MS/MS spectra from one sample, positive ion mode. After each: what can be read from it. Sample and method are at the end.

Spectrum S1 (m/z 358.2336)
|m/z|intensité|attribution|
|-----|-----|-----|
|83.086|11|C6H11+|
|86.097|5|C5H12N+|
|100.039|26|C4H6NO2+|
|100.076|4|C5H10NO+|
|100.112|11|C6H14N+|
|111.044|5|C6H7O2+|
|115.039|11|C5H7O3+|
|128.071|8|C6H10NO2+|
|128.107|8|C7H14NO+|
|140.071|3||
|182.118|100|C10H16NO2+|
|196.134|5|C11H18NO2+|
|199.144|6|C10H19N2O2+|
|210.149|22|C12H20NO2+|
|214.144|41|C11H20NO3+|
|227.175|4|C12H23N2O2+|
|228.159|5|C12H22NO3+|
|231.171|15|C11H23N2O3+|
|255.170|7|C13H23N2O3+|
|277.108|6||
|295.118|6||
|305.102|6||
|305.139|5||
|308.196|3||
|309.181|46|C16H25N2O4+|
|323.113|12||
|323.149|5||
|326.208|20|C16H28N3O4+|
|341.123|7||
|341.207|28|C17H29N2O5+|
|358.235|18|C17H32N3O5+ precursor|
ID: Likely formula C17H31N3O5 ([M+H]+, ion C17H32N3O5+). (p = 0.93). RT 4.1 min.

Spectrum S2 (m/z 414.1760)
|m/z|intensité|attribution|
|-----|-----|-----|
|215.107|17|C14H15O2+|
|227.106|17||
|241.123|21|C16H17O2+|
|243.102|17||
|245.118|22|C15H17O3+|
|255.102|15|C16H15O3+|
|269.117|26|C17H17O3+|
|271.133|18|C17H19O3+|
|273.112|24|C16H17O4+|
|287.091|21|C16H15O5+|
|287.128|30|C17H19O4+|
|297.112|19|C18H17O4+|
|301.107|20|C17H17O5+|
|305.102|15|C16H17O6+|
|305.139|22|C17H21O5+|
|315.086|15|C17H15O6+|
|315.123|59|C18H19O5+|
|315.159|25||
|317.139|15|C18H21O5+|
|319.118|20|C17H19O6+|
|333.097|30|C17H17O7+|
|333.134|68|C18H21O6+|
|337.129|16|C17H21O7+|
|343.118|33|C19H19O6+|
|343.154|23||
|351.107|23|C17H19O8+|
|351.145|35|C18H23O7+|
|361.091|24||
|361.128|75|C19H21O7+|
|361.166|25||
|379.101|50||
|379.139|100|C19H23O8+|
|379.178|17||
|397.112|25||
|397.154|52||
|414.181|23||
ID: Likely formula C19H24O9 ([M+NH4]+, ion C19H28NO9+). (p = 0.98). RT 4.1 min.

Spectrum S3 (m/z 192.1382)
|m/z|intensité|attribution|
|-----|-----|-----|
|91.054|4||
|100.076|5|C5H10NO+|
|119.049|100|C8H7O+|
|192.138|91|C12H18NO+ precursor|
ID: The ion is C12H18NO+. Class: Benzene and substituted derivatives. (p = 1.00). RT 4.1 min.

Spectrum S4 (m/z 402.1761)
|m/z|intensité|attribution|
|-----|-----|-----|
|89.060|36|C4H9O2+|
|133.086|17|C6H13O3+|
|201.091|18|C13H13O2+|
|203.107|16|C13H15O2+|
|215.107|20|C14H15O2+|
|226.144|31|C12H20NO3+|
|231.102|24||
|240.160|17|C13H22NO3+|
|243.103|21|C15H15O3+|
|247.097|19||
|257.118|24|C16H17O3+|
|261.112|28|C15H17O4+|
|275.092|20|C15H15O5+|
|275.128|35|C16H19O4+|
|285.112|25|C17H17O4+|
|289.108|19|C16H17O5+|
|293.102|18|C15H17O6+|
|303.087|24|C16H15O6+|
|303.123|60|C17H19O5+|
|303.158|18||
|307.118|18|C16H19O6+|
|321.098|46|C16H17O7+|
|321.134|63|C17H21O6+|
|325.128|20|C16H21O7+|
|331.118|39|C18H19O6+|
|331.155|18||
|339.109|29||
|339.143|31||
|349.091|37||
|349.129|90|C18H21O7+|
|349.165|23||
|367.102|61||
|367.139|100|C18H23O8+|
|384.250|23||
|385.112|25||
|385.154|38||
ID: The ion is C18H28NO9+. (p = 1.00). RT 4.1 min.

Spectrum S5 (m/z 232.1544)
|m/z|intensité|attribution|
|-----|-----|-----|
|86.097|10||
|87.044|8|C4H7O2+|
|95.049|6|C6H7O+|
|95.086|7|C7H11+|
|96.081|10||
|97.065|13|C6H9O+|
|101.060|7|C5H9O2+|
|107.086|8|C8H11+|
|109.065|7|C7H9O+|
|109.101|10|C8H13+|
|114.055|7||
|114.091|100||
|115.039|11|C5H7O3+|
|125.097|6|C8H13O+|
|129.091|22|C7H13O2+|
|133.101|16|C10H13+|
|137.060|8|C8H9O2+|
|141.091|7|C8H13O2+|
|146.118|44||
|151.112|31|C10H15O+|
|155.070|20|C8H11O3+|
|161.097|6|C11H13O+|
|169.086|6|C9H13O3+|
|169.122|7|C10H17O2+|
|170.154|6|C10H20NO+|
|172.134|16|C9H18NO2+|
|179.107|26|C11H15O2+|
|182.118|12|C10H16NO2+|
|196.133|37|C11H18NO2+|
|197.080|8||
|197.117|27|C11H17O3+|
|200.128|20|C10H18NO3+|
|214.123|11||
|214.142|79||
|215.092|9||
|215.128|18|C11H19O4+|
ID: The ion is C11H22NO4+. (p = 1.00). RT 4.1 min.

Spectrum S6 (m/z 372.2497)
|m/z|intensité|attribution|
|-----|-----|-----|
|83.086|7|C6H11+|
|96.081|14|C6H10N+|
|100.076|8|C5H10NO+|
|100.112|76|C6H14N+|
|111.044|11|C6H7O2+|
|112.076|7|C6H10NO+|
|114.091|50|C6H12NO+|
|115.095|12||
|117.055|5|C5H9O3+|
|128.071|17|C6H10NO2+|
|129.091|12|C7H13O2+|
|140.071|6|C7H10NO2+|
|182.154|21|C11H20NO+|
|206.118|13||
|209.165|32|C12H21N2O+|
|210.149|100|C12H20NO2+|
|224.128|19|C12H18NO3+|
|227.176|22|C12H23N2O2+|
|228.160|22|C12H22NO3+|
|240.123|7|C12H18NO4+|
|241.127|15||
|245.118|4||
|245.186|9|C12H25N2O3+|
|256.155|11|C13H22NO4+|
|273.112|5||
|291.123|9||
|309.134|6||
|310.184|8||
|319.118|9||
|319.155|5||
|337.092|4||
|337.129|14||
|337.212|33|C18H29N2O4+|
|354.239|15|C18H32N3O4+|
|355.140|9||
|355.223|15|C18H31N2O5+|
ID: Likely formula C18H33N3O5 ([M+H]+, ion C18H34N3O5+). (p = 0.86). RT 4.1 min.

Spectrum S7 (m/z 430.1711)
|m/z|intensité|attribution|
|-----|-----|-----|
|99.044|16|C5H7O2+|
|173.096|12|C12H13O+|
|189.091|12|C12H13O2+|
|231.103|17||
|243.103|14||
|245.117|11|C15H17O3+|
|257.118|19|C16H17O3+|
|259.097|12||
|259.133|15|C16H19O3+|
|271.096|19|C16H15O4+|
|275.091|14||
|285.112|22|C17H17O4+|
|287.128|18|C17H19O4+|
|289.107|22|C16H17O5+|
|303.123|35|C17H19O5+|
|305.138|11|C17H21O5+|
|307.118|13|C16H19O6+|
|313.108|21|C18H17O5+|
|313.144|16||
|317.103|21|C17H17O6+|
|321.134|17|C17H21O6+|
|331.118|45|C18H19O6+|
|331.155|25||
|335.114|19|C17H19O7+|
|349.091|11|C17H17O8+|
|349.129|62|C18H21O7+|
|349.165|13||
|353.123|12|C17H21O8+|
|359.112|32|C19H19O7+|
|359.149|22||
|367.140|39|C18H23O8+|
|377.123|68|C19H21O8+|
|377.161|28||
|395.133|100|C19H23O9+|
|395.172|16||
|413.146|32||
ID: Likely formula C19H24O10 ([M+NH4]+, ion C19H28NO10+). (p = 0.97). RT 4.1 min.

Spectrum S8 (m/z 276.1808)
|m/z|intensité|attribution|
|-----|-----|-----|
|88.076|18||
|93.070|6|C7H9+|
|97.065|6|C6H9O+|
|99.044|7|C5H7O2+|
|104.071|100||
|106.086|21||
|109.101|13|C8H13+|
|111.081|14|C7H11O+|
|115.075|16|C6H11O2+|
|123.080|6|C8H11O+|
|137.096|6|C9H13O+|
|139.076|11|C8H11O2+|
|149.096|5|C10H13O+|
|153.092|7||
|155.107|25|C9H15O2+|
|157.086|47|C8H13O3+|
|163.076|9|C10H11O2+|
|169.123|7|C10H17O2+|
|173.117|6|C9H17O3+|
|177.127|7|C12H17O+|
|181.086|13|C10H13O3+|
|195.102|10|C11H15O3+|
|195.138|23|C12H19O2+|
|202.158|5||
|205.122|6|C13H17O2+|
|209.118|10|C12H17O3+|
|213.113|7|C11H17O4+|
|215.128|7|C11H19O4+|
|223.097|13||
|223.133|14|C13H19O3+|
|227.093|6||
|231.159|7|C12H23O4+|
|241.107|21||
|241.143|15|C13H21O4+|
|258.170|7|C13H24NO4+|
|259.117|9||
ID: The ion is C13H26NO5+. (p = 0.95). RT 4.2 min.

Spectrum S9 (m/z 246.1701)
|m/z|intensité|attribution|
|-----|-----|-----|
|86.097|15|C5H12N+|
|95.086|4||
|99.044|4||
|104.107|4||
|109.101|14|C8H13+|
|111.044|6|C6H7O2+|
|119.086|3||
|128.071|4||
|137.096|6|C9H13O+|
|153.091|16|C9H13O2+|
|154.123|42|C9H16NO+|
|155.107|4|C9H15O2+|
|168.138|8|C10H18NO+|
|172.133|100|C9H18NO2+|
|173.117|4|C9H17O3+|
|186.149|6|C10H20NO2+|
|193.122|6|C12H17O2+|
|196.133|24|C11H18NO2+|
|211.133|15|C12H19O3+|
|214.156|96||
|246.169|4|C12H24NO4+ precursor|
ID: The ion is C12H24NO4+. (p = 1.00). RT 4.2 min.

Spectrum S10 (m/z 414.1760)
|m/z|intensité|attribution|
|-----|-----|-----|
|114.091|40||
|201.091|17|C13H13O2+|
|215.107|15|C14H15O2+|
|227.107|18|C15H15O2+|
|231.102|17|C14H15O3+|
|241.122|17|C16H17O2+|
|243.138|15|C16H19O2+|
|245.118|15|C15H17O3+|
|255.101|18|C16H15O3+|
|259.096|19||
|269.117|18|C17H17O3+|
|271.133|18|C17H19O3+|
|273.113|25|C16H17O4+|
|287.092|16|C16H15O5+|
|287.128|34|C17H19O4+|
|297.113|15|C18H17O4+|
|301.108|16|C17H17O5+|
|305.102|16|C16H17O6+|
|305.139|16|C17H21O5+|
|315.123|52|C18H19O5+|
|315.160|19||
|319.118|20|C17H19O6+|
|333.097|22|C17H17O7+|
|333.134|64|C18H21O6+|
|333.170|16||
|337.127|16||
|343.118|28|C19H19O6+|
|351.106|17||
|351.145|43|C18H23O7+|
|361.091|16||
|361.128|72|C19H21O7+|
|361.166|27||
|379.101|40||
|379.140|100|C19H23O8+|
|397.111|15||
|397.152|56||
ID: The ion is C19H28NO9+. (p = 1.00). RT 4.2 min.

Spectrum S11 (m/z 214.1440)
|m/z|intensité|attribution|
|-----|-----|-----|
|86.097|37|C5H12N+|
|87.081|3||
|95.086|5|C7H11+|
|109.101|17|C8H13+|
|111.044|7|C6H7O2+|
|112.076|5|C6H10NO+|
|119.085|4|C9H11+|
|121.101|4||
|128.071|8|C6H10NO2+|
|137.096|7|C9H13O+|
|140.071|5|C7H10NO2+|
|154.123|63|C9H16NO+|
|168.102|3||
|168.139|14|C10H18NO+|
|172.133|100|C9H18NO2+|
|179.106|3||
|182.081|4||
|186.149|12|C10H20NO2+|
|196.133|35|C11H18NO2+|
|214.143|32|C11H20NO3+ precursor|
ID: The ion is C11H20NO3+. (p = 0.99). RT 4.2 min.

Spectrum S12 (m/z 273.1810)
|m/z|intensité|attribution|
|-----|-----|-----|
|96.081|58|C6H10N+|
|97.065|3||
|100.076|12|C5H10NO+|
|111.044|10|C6H7O2+|
|114.091|100|C6H12NO+|
|128.071|17|C6H10NO2+|
|129.091|40|C7H13O2+|
|146.118|14|C7H16NO2+|
|178.123|16|C11H16NO+|
|180.138|8|C11H18NO+|
|206.118|54|C12H16NO2+|
|224.128|73|C12H18NO3+|
|228.160|41|C12H22NO3+|
|256.154|73|C13H22NO4+|
|273.181|17|C13H25N2O4+ precursor|
ID: The ion is C13H25N2O4+. Class: Fatty Acyls. (p = 1.00). RT 4.2 min.

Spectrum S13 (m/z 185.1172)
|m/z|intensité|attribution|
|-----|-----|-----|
|79.054|36|C6H7+|
|81.070|28|C6H9+|
|84.960|24||
|85.065|100|C5H9O+|
|91.054|10|C7H7+|
|93.070|16|C7H9+|
|95.049|38|C6H7O+|
|95.086|19|C7H11+|
|97.065|19|C6H9O+|
|97.101|16|C7H13+|
|105.070|6|C8H9+|
|107.049|57|C7H7O+|
|107.086|65|C8H11+|
|109.065|96|C7H9O+|
|111.080|7|C7H11O+|
|114.956|8||
|115.964|7||
|116.972|9||
|117.980|10||
|121.101|32|C9H13+|
|123.081|17|C8H11O+|
|125.060|13|C7H9O2+|
|125.096|54|C8H13O+|
|131.086|29|C10H11+|
|135.044|35||
|139.076|6|C8H11O2+|
|139.112|14|C9H15O+|
|149.096|45|C10H13O+|
|153.055|16||
|153.091|12|C9H13O2+|
|161.970|6||
|162.008|8||
|167.070|11||
|167.107|87|C10H15O2+|
|171.065|15||
|185.116|8|C10H17O3+ precursor|
ID: The ion is C10H17O3+. (p = 0.99). RT 4.2 min.

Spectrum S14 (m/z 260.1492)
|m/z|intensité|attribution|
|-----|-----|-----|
|100.076|100|C5H10NO+|
|111.044|4|C6H7O2+|
|115.075|10|C6H11O2+|
|164.107|7|C10H14NO+|
|192.102|20|C11H14NO2+|
|210.113|9|C11H16NO3+|
|214.144|5|C11H20NO3+|
|242.139|11|C12H20NO4+|
|260.147|7|C12H22NO5+ precursor|
ID: Likely formula C12H21NO5 ([M+H]+, ion C12H22NO5+). (p = 0.99). RT 4.3 min.
Chance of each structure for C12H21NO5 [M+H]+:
O=C(O)CCCCCC(=O)NCCCCC(=O)O (in silico): 0.11
6-(5-carboxypentylamino)-6-oxohexanoic acid, O=C(O)CCCCCNC(=O)CCCCC(=O)O: 0.04
CC(C)C(NC(=O)CCCCCC(=O)O)C(=O)O (in silico): 0.03
none of these: 0.82

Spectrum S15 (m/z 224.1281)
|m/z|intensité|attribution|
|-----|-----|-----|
|79.055|6|C6H7+|
|93.070|8|C7H9+|
|95.049|5|C6H7O+|
|96.081|94|C6H10N+|
|110.060|9|C6H8NO+|
|111.044|3||
|113.964|6||
|114.091|56|C6H12NO+|
|121.065|7|C8H9O+|
|122.060|3||
|141.959|3||
|155.975|7||
|156.983|3||
|160.112|4||
|164.107|3||
|165.055|10|C9H9O3+|
|177.957|6||
|178.123|71|C11H16NO+|
|180.138|10|C11H18NO+|
|188.108|3||
|200.972|6||
|206.118|100|C12H16NO2+|
|224.128|81|C12H18NO3+ precursor|
ID: The ion is C12H18NO3+. (p = 1.00). RT 4.3 min.

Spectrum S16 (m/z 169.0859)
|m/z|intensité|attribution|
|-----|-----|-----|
|79.054|8|C6H7+|
|81.070|36|C6H9+|
|95.049|7|C6H7O+|
|109.065|100|C7H9O+|
|111.044|13|C6H7O2+|
|123.080|27|C8H11O+|
ID: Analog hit: Vanylglycol | COc1cc(C(O)CO)ccc1O | [M+H-H2O]+ | delta +2.0157 | +H2. That gives C9H13O3+. Treat the relationship as a lead only. RT 4.3 min.

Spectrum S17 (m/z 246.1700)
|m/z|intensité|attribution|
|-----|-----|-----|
|86.097|82|C5H12N+|
|87.081|11|C5H11O+|
|95.086|8|C7H11+|
|99.044|19|C5H7O2+|
|100.076|10|C5H10NO+|
|104.107|21|C5H14NO+|
|109.101|13|C8H13+|
|111.044|29|C6H7O2+|
|112.076|8|C6H10NO+|
|115.075|7|C6H11O2+|
|123.081|9|C8H11O+|
|128.071|17|C6H10NO2+|
|129.055|9|C6H9O3+|
|140.071|11||
|141.091|7|C8H13O2+|
|147.080|11|C10H11O+|
|153.091|21|C9H13O2+|
|154.123|31|C9H16NO+|
|165.091|32|C10H13O2+|
|168.139|27|C10H18NO+|
|169.086|11|C9H13O3+|
|172.133|85|C9H18NO2+|
|183.101|12|C10H15O3+|
|186.149|31|C10H20NO2+|
|193.086|11||
|193.123|24|C12H17O2+|
|196.133|78|C11H18NO2+|
|197.081|9||
|211.097|28||
|211.133|27|C12H19O3+|
|214.053|9||
|214.144|100|C11H20NO3+|
|214.157|54||
|228.064|17||
|229.108|14||
|246.167|12||
ID: The ion is C12H24NO4+. (p = 1.00). RT 4.3 min.

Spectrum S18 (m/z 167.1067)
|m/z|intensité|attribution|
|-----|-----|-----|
|79.054|19|C6H7+|
|81.070|27|C6H9+|
|84.960|36||
|85.065|78|C5H9O+|
|91.054|14|C7H7+|
|93.070|17|C7H9+|
|95.049|3||
|95.086|13|C7H11+|
|97.065|6|C6H9O+|
|97.101|13|C7H13+|
|102.970|8||
|105.070|7|C8H9+|
|107.086|66|C8H11+|
|109.065|100|C7H9O+|
|120.981|4||
|121.101|29|C9H13+|
|123.080|21|C8H11O+|
|125.096|37|C8H13O+|
|131.086|28|C10H11+|
|139.112|4|C9H15O+|
|149.096|29|C10H13O+|
|167.107|50|C10H15O2+ precursor|
ID: The ion is C10H15O2+. (p = 1.00). RT 4.3 min.

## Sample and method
Source given for the study: environmental samples
Mass spectrometer: Q Exactive
Study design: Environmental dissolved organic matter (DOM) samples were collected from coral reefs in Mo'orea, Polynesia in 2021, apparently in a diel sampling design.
Setting: coral reef
Material: reef water dissolved organic matter
Project: Moorea2021 Diel PearlJam Recharge
